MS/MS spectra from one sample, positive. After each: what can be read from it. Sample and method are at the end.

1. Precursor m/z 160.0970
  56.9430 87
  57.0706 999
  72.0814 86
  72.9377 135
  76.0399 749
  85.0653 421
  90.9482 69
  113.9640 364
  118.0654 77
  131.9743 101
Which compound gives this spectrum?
Likely formula C7H13NO3 ([M+H]+, ion C7H14NO3+). RT 1.5 min.
Ranked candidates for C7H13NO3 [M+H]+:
  Gly-C5:0, CCCCC(=O)NCC(=O)O (0.31)
  Isovalerylglycine, CC(C)CC(=O)NCC(=O)O (0.15)
  2-methylbutyrylglycine, CCC(C)C(=O)NCC(=O)O (0.05)
  something else (0.49)

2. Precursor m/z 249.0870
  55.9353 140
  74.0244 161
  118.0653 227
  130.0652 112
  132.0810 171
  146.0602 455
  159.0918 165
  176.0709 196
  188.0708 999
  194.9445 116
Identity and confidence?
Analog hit: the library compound | NC(=O)NC(Cc1c[nH]c2ccccc12)C(=O)O | [M+H]+ | delta +0.9840 | +O -HN. Formula C12H12N2O4, [M+H]+. The link is tentative. RT 1.8 min.

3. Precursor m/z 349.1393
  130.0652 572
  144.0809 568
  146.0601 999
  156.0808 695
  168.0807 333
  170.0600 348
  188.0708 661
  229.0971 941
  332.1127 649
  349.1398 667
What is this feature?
Likely formula C17H20N2O6 ([M+H]+, ion C17H21N2O6+). RT 1.2 min.

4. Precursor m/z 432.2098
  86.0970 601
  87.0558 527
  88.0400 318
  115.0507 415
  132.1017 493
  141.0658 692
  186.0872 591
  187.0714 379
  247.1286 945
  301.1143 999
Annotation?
Likely formula C17H29N5O8 ([M+H]+, ion C17H30N5O8+). Likely class: Polypeptides. RT 1.5 min.

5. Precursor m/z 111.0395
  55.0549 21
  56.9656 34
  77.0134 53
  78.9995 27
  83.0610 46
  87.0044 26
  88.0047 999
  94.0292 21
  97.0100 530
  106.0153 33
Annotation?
Not annotated. RT 0.9 min.

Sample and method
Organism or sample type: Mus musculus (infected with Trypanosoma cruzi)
MS platform: Q Exactive
Latitude and longitude as deposited: 35.19 N, 97.44 W
Health: acute Chagas disease
Extract: methanol (100%)
Material: blood plasma
Method: polar C18, positive mode, Q Exactive
Treatment: benznidazole
Project: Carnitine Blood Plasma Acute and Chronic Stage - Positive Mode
